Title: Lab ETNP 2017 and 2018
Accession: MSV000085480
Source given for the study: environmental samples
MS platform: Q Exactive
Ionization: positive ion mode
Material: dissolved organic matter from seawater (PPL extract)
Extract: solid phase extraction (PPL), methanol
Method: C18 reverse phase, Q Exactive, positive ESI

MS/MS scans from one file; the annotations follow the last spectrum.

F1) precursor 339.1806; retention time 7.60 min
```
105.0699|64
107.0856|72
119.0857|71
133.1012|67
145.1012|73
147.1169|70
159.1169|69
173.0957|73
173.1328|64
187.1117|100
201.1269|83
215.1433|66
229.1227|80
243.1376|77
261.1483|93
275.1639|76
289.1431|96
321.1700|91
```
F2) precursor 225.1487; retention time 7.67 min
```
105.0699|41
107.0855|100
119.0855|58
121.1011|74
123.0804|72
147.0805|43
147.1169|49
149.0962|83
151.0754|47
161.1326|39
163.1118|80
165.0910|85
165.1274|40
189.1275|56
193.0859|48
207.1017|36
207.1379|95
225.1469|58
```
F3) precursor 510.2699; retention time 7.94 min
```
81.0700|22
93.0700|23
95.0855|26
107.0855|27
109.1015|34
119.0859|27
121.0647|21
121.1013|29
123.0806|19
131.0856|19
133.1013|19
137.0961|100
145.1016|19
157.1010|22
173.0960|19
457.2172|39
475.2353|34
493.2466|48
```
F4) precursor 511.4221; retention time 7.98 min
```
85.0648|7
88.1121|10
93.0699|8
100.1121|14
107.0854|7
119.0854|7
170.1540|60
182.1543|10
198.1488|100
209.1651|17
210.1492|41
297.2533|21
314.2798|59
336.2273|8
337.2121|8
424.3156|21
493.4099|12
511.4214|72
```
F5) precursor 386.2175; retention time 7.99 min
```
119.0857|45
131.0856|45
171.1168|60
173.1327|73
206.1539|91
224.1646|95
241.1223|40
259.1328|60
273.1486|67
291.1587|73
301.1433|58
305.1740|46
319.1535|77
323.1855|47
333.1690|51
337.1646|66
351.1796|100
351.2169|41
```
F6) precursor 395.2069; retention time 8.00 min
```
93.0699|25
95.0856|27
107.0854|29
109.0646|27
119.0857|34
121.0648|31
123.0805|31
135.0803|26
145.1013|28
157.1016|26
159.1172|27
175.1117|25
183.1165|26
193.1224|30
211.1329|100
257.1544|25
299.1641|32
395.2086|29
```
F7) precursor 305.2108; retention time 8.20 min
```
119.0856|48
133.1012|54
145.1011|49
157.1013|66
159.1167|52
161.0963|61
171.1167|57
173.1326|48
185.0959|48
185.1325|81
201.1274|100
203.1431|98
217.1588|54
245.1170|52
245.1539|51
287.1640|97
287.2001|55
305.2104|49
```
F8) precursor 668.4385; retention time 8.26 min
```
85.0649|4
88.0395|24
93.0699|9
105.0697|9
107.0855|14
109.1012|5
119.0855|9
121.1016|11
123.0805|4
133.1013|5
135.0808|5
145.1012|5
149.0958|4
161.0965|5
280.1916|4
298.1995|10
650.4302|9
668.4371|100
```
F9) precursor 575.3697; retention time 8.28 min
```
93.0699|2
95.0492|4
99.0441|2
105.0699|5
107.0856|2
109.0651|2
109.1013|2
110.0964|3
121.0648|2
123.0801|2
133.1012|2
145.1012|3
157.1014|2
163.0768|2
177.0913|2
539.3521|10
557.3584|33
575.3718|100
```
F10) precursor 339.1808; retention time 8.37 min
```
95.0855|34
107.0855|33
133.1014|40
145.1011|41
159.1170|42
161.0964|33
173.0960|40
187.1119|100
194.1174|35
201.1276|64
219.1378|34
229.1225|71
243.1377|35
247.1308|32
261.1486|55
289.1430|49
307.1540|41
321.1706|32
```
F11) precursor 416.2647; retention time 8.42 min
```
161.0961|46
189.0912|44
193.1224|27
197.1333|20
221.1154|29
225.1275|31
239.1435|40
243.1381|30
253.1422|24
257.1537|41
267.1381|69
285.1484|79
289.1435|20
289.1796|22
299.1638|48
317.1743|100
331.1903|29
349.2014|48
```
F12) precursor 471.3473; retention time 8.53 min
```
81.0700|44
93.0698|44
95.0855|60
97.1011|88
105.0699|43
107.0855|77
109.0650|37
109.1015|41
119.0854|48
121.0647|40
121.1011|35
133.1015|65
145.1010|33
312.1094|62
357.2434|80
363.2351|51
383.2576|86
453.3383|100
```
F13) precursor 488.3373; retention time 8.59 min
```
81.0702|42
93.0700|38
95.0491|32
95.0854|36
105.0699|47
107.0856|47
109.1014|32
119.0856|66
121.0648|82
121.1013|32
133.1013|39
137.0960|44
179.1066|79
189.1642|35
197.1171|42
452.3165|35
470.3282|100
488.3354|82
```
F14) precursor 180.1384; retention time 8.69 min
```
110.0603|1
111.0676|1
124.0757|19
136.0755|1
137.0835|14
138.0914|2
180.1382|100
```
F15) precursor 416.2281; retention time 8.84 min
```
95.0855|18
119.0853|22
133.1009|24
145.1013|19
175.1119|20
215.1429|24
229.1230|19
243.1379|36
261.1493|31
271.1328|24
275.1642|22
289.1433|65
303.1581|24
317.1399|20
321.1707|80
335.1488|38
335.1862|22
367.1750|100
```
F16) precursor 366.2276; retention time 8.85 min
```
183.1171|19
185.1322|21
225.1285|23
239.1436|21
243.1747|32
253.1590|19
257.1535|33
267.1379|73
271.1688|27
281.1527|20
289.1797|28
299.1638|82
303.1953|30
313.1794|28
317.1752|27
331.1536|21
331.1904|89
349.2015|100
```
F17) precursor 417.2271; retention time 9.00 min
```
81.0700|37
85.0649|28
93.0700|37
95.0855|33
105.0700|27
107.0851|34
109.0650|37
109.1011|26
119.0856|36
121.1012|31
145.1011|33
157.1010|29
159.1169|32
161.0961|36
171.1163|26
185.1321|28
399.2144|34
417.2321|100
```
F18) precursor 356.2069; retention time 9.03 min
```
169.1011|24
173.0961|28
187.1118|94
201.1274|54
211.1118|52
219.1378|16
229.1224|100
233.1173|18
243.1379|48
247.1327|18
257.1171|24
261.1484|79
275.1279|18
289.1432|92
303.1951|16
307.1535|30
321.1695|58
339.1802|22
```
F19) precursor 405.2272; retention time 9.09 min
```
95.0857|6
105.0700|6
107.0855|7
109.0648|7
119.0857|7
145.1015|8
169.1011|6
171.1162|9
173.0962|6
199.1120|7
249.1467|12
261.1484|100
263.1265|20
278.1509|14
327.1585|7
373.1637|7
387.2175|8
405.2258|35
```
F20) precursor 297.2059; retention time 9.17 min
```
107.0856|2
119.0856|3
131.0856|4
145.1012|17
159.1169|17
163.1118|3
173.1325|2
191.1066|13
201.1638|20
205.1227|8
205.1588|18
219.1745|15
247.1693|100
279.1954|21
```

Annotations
F1 (339.1806): Composition C18H27O6+; not identified further.
F2 (225.1487): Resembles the [M+H-H2O]+ spectrum of 3-[4-methyl-1-(2-methylpropanoyl)-3-oxocyclohexyl]butanoic acid (CC(C)C(=O)C1(C(C)CC(=O)O)CCC(C)C(=O)C1, m/z 251.1642); the precursor differs by -C2H2. (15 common, 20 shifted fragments) Ion formula C13H21O3+. The scaffold is a hypothesis.
F3 (510.2699): C26H40NO9+; most likely C26H36O9 as [M+NH4]+. No structure assigned. Estimated probability 0.98.
F4 (511.4221): C28H55N4O4+; most likely C28H54N4O4 as [M+H]+. No structure assigned.
Possible structures for C28H54N4O4 [M+H]+ (probability): CCCCCNC(=O)CCCCC(=O)NCCCCCCNC(=O)CCCCC(=O)NCCCCC (in silico) (17%); other (83%)
F5 (386.2175): Composition C19H32NO7+; not identified further.
F6 (395.2069): C21H31O7+; most likely C21H30O7 as [M+H]+. No structure assigned.
F7 (305.2108): Composition C19H29O3+; not identified further. Estimated probability 1.00.
F8 (668.4385): Composition C36H62NO10+; not identified further. Estimated probability 0.99.
F9 (575.3697): Ion formula probably C32H51N2O7+. Estimated probability 0.81.
F10 (339.1808): Composition C18H27O6+; not identified further. Estimated probability 1.00.
F11 (416.2647): C21H38NO7+; most likely C21H34O7 as [M+NH4]+. No structure assigned.
F12 (471.3473): Composition C30H47O4+; not identified further. Estimated probability 1.00.
F13 (488.3373): Composition C29H46NO5+; not identified further. Estimated probability 1.00.
F14 (180.1384): Composition C11H18NO+; not identified further. Estimated probability 1.00.
F15 (416.2281): C20H34NO8+; most likely C20H30O8 as [M+NH4]+. No structure assigned. Estimated probability 0.96.
F16 (366.2276): C20H32NO5+; most likely C20H28O5 as [M+NH4]+. No structure assigned. Estimated probability 0.98.
F17 (417.2271): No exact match. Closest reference: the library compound, CC(=O)OC1CC2(C)C(C(C)=O)CCC2C2CC=C3CC(=O)CCC3(C)C12 ([M+H]+ 373.2373), shifted by +43.9898 (+CO2). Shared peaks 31, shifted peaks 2. Likely C24H32O6, observed as [M+H]+. Treat the relationship as a lead only.
F18 (356.2069): C18H30NO6+; most likely C18H26O6 as [M+NH4]+. No structure assigned.
F19 (405.2272): Composition C23H33O6+; not identified further.
F20 (297.2059): Composition C17H29O4+; not identified further. Estimated probability 1.00.
